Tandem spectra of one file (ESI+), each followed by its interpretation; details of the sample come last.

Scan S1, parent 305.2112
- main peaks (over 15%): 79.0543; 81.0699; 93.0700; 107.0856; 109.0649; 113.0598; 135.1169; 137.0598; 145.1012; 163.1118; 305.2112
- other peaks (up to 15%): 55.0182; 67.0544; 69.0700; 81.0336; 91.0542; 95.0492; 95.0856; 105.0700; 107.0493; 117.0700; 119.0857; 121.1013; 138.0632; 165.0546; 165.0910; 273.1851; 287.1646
Fragment formulas: 137.0598 C8H9O2+, 109.0649 C7H9O+. The ion is C19H29O3+. Confidence 1.00. Retention 6.1 min.

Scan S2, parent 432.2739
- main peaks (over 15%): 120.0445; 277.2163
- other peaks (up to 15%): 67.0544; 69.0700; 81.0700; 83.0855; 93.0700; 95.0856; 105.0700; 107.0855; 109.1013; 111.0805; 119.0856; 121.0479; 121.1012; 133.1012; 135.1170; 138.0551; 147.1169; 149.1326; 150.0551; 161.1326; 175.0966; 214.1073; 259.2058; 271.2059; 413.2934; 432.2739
Fragment formulas: 277.2163 C18H29O2+, 120.0445 C7H6NO+. The ion is C25H38NO5+. Confidence 0.99. Retention 6.2 min.

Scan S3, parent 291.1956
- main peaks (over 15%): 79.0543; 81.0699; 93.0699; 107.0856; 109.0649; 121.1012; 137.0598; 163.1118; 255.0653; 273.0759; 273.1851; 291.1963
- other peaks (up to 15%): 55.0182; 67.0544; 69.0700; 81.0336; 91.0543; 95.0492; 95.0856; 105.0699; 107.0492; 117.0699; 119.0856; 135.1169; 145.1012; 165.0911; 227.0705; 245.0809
Fragments: 137.0598 C8H9O2+, 109.0649 C7H9O+. The ion is C18H27O3+. Confidence 1.00. Retention 6.2 min.

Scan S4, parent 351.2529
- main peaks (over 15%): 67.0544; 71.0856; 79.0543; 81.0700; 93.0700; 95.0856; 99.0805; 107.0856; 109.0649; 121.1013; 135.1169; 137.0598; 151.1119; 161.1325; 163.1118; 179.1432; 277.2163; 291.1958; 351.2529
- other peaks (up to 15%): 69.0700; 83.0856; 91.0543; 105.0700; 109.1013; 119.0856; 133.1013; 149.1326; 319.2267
Fragment formulas: 179.1432 C12H19O+, 71.0856 C5H11+. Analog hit: FA 18:3;O | [M+H]+ | delta +56.0262 | +C3H4O. Likely C21H34O4, observed as [M+H]+. Retention 6.2 min.

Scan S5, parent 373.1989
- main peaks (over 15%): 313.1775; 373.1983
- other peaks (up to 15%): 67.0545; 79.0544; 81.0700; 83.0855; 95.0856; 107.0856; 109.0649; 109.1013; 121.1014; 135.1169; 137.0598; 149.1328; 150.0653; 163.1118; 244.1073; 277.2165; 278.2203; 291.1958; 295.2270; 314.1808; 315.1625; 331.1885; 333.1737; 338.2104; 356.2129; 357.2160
Peaks explained: 313.1775 C18H26NaO3+, 291.1958 C18H27O3+, 277.2165 C18H29O2+, 137.0598 C8H9O2+. C20H30NaO5+; most likely C20H30O5 as [M+Na]+. No structure assigned. Confidence 0.97. Retention 6.2 min.

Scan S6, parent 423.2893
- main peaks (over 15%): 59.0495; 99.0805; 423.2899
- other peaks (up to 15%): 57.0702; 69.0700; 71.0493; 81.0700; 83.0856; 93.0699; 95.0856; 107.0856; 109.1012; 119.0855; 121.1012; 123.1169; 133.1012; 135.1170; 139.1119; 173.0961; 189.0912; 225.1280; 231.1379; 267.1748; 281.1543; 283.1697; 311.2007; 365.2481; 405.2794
Assigned ions: 99.0805 C6H11O+, 95.0856 C7H11+, 81.0700 C6H9+, 59.0495 C3H7O+. Ion formula probably C28H39O3+. Confidence 0.83. Retention 6.2 min.

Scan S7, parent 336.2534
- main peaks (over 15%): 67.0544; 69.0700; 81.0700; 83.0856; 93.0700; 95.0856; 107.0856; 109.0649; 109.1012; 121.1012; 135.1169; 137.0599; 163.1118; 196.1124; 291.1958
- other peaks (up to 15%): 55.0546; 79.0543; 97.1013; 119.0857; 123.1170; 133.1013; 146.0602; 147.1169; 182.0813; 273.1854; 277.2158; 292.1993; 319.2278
Peaks explained: 291.1958 C18H27O3+, 137.0599 C8H9O2+, 81.0700 C6H9+. The ion is C20H34NO3+. Confidence 1.00. Retention 6.2 min.

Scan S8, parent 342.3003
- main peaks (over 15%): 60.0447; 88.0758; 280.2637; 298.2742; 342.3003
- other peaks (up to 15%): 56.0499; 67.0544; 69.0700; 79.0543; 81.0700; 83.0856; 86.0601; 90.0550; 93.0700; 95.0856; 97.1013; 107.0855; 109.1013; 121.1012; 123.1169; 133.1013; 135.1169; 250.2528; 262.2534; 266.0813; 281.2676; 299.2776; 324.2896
Peaks explained: 298.2742 C18H36NO2+, 280.2637 C18H34NO+, 95.0856 C7H11+, 88.0758 C4H10NO+, 81.0700 C6H9+, 60.0447 C2H6NO+. Ion formula probably C20H40NO3+. Confidence 0.81. Retention 6.2 min.

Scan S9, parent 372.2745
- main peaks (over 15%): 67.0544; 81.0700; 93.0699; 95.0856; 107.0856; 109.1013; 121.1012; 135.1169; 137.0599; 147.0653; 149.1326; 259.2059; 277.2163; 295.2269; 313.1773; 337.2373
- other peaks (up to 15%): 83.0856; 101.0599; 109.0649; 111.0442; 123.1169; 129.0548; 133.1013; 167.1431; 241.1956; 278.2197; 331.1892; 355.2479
Fragments: 295.2269 C18H31O3+, 277.2163 C18H29O2+, 259.2059 C18H27O+, 135.1169 C10H15+. C20H38NO5+; most likely C20H34O5 as [M+NH4]+. No structure assigned. Confidence 0.98. Retention 6.2 min.

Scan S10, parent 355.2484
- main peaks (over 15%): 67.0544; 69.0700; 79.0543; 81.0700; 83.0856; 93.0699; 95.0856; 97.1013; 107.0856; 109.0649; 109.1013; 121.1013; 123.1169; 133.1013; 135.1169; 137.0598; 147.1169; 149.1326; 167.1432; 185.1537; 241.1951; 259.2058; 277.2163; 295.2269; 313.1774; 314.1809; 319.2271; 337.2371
Peaks explained: 295.2269 C18H31O3+, 277.2163 C18H29O2+, 95.0856 C7H11+, 81.0700 C6H9+. C20H35O5+; most likely C20H34O5 as [M+H]+. No structure assigned. Confidence 0.71. Retention 6.2 min.

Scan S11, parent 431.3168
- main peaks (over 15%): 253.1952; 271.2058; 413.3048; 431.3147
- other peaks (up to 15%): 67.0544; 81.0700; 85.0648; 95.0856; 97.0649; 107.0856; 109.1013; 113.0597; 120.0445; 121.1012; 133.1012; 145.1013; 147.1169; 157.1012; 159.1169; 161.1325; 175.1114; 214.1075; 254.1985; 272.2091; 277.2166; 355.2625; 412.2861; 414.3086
Peaks explained: 271.2058 C19H27O+, 253.1952 C19H25+, 157.1012 C12H13+, 147.1169 C11H15+. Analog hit: diosgenin | CC1CCC2(OC1)OC1CC3C4CC=C5CC(O)CCC5(C)C4CCC3(C)C1C2C | [M+H]+ | delta +15.9949 | +O. So [M+H]+ of C27H42O4. Treat the relationship as a lead only. Retention 6.3 min.

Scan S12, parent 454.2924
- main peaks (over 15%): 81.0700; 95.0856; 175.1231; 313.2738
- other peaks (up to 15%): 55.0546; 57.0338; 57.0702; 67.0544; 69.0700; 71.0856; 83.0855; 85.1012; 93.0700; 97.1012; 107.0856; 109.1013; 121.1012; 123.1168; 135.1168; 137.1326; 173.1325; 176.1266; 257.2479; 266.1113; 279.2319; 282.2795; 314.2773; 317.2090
Fragment formulas: 313.2738 C19H37O3+, 95.0856 C7H11+, 81.0700 C6H9+, 71.0856 C5H11+, 67.0544 C5H7+, 57.0702 C4H9+. Fragments are those of a lysophosphatidylethanolamine. Mass fits LPE 16:0, C21H44NO7P, as [M+H]+. Retention 6.3 min.

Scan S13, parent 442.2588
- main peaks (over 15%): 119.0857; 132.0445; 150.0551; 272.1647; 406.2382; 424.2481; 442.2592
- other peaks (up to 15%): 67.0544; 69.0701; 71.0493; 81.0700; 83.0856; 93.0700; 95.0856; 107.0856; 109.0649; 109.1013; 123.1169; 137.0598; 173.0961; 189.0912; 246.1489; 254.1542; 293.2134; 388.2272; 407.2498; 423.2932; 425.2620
Fragment formulas: 424.2481 C26H34NO4+, 406.2382 C26H32NO3+, 272.1647 C17H22NO2+, 150.0551 C8H8NO2+, 132.0445 C8H6NO+, 119.0857 C9H11+. The ion is C26H36NO5+. Confidence 0.96. Retention 6.3 min.

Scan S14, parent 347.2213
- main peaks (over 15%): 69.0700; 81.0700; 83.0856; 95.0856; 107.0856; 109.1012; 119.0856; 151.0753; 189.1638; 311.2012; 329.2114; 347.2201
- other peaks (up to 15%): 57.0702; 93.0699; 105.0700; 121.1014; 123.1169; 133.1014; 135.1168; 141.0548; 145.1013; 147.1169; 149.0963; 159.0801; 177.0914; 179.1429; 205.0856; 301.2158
Assigned ions: 329.2114 C21H29O3+, 189.1638 C14H21+, 151.0753 C9H11O2+, 109.1012 C8H13+, 83.0856 C6H11+, 69.0700 C5H9+. C21H31O4+; most likely C21H30O4 as [M+H]+. No structure assigned. Confidence 0.84. Retention 6.3 min.

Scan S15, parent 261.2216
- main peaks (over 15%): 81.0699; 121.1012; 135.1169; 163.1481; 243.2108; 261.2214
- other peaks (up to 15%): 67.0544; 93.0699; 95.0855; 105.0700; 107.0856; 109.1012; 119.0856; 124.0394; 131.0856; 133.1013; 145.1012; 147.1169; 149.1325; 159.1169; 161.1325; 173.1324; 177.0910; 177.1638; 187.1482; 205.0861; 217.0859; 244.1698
Main product ions: 243.2108 C18H27+, 163.1481 C12H19+, 135.1169 C10H15+, 95.0855 C7H11+, 93.0699 C7H9+, 81.0699 C6H9+. The ion is C18H29O+. Confidence 1.00. Retention 6.3 min.

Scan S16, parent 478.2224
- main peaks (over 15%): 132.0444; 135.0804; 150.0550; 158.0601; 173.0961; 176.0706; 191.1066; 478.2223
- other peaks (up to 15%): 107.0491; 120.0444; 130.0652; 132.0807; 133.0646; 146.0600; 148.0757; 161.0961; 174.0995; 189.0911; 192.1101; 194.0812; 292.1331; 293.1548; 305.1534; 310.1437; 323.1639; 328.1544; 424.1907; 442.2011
Main product ions: 191.1066 C12H15O2+, 173.0961 C12H13O+, 158.0601 C10H8NO+, 150.0550 C8H8NO2+, 135.0804 C9H11O+, 132.0444 C8H6NO+. C28H32NO6+; most likely C28H31NO6 as [M+H]+. No structure assigned. Class: Benzene and substituted derivatives. Confidence 0.92. Retention 6.3 min.
Structure candidates for C28H31NO6 [M+H]+, most likely first: CC(C)(c1ccc(OCC(O)CNc2ccccc2C(=O)O)cc1)c1ccc(OCC2CO2)cc1 (in silico) 22% | something else 78%

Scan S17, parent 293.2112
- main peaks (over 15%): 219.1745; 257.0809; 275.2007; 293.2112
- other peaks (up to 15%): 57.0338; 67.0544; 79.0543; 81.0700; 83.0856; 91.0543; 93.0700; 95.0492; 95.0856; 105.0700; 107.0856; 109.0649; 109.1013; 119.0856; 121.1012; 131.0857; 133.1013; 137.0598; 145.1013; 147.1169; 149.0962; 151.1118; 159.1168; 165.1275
Assigned ions: 275.2007 C18H27O2+, 219.1745 C15H23O+, 137.0598 C8H9O2+, 109.0649 C7H9O+, 95.0856 C7H11+, 81.0700 C6H9+. The ion is C18H29O3+. Confidence 1.00. Retention 6.3 min.

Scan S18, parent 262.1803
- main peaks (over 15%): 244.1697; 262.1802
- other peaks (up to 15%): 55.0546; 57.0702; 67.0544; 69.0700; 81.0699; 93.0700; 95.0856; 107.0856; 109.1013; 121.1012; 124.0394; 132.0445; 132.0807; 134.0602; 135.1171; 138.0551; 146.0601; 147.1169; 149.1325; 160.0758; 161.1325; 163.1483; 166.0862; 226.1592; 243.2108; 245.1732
Main product ions: 244.1697 C16H22NO+, 160.0758 C10H10NO+, 146.0601 C9H8NO+. The ion is C16H24NO2+. Confidence 1.00. Retention 6.3 min.

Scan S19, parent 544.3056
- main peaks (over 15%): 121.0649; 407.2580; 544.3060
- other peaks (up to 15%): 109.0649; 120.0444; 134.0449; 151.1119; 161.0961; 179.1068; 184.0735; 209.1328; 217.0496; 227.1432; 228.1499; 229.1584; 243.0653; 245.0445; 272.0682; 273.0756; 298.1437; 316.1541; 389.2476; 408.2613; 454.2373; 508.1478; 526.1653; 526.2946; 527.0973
Fragments: 526.2946 C34H40NO4+, 407.2580 C27H35O3+, 227.1432 C16H19O+, 217.0496 C12H9O4+, 179.1068 C11H15O2+, 121.0649 C8H9O+. The ion is best explained as C34H42NO5+. Retention 6.3 min.

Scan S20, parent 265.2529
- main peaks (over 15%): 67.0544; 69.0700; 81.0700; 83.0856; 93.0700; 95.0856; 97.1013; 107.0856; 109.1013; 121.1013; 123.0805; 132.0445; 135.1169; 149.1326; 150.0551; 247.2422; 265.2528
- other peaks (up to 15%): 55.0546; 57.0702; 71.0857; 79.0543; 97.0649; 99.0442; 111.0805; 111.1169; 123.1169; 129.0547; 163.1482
Fragment formulas: 135.1169 C10H15+, 95.0856 C7H11+, 81.0700 C6H9+. Level 4: C18H33O+. Retention 6.4 min.

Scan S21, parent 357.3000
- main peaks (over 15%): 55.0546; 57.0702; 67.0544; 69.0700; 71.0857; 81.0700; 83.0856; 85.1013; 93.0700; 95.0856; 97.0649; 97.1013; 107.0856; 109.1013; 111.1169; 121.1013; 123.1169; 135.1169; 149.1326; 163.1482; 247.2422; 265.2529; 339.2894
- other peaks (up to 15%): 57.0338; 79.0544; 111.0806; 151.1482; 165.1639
The precursor loses H2O (water) to 339.2894. MG 18:1, C21H40O4, [M+H]+ (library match). Retention 6.4 min.

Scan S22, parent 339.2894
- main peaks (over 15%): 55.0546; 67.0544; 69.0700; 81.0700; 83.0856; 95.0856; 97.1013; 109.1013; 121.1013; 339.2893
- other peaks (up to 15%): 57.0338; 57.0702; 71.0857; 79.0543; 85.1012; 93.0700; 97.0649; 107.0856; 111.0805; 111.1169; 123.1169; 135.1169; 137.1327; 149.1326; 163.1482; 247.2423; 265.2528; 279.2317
Fragments: 95.0856 C7H11+, 83.0856 C6H11+, 81.0700 C6H9+, 69.0700 C5H9+. The ion is C21H39O3+. Class: Glycerolipids. Confidence 1.00. Retention 6.4 min.

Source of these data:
Source: Alternaria
MS platform: Q Exactive
Study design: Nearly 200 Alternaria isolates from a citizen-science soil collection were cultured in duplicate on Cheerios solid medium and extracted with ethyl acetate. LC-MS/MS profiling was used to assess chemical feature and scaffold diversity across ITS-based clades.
Material: fungal culture extract
Extract: ethyl acetate
Time: 3 weeks
Method: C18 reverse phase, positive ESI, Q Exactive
Project: Chemical and Genetic Fungal Diversity
Keywords: LCMS, ALTERNARIA
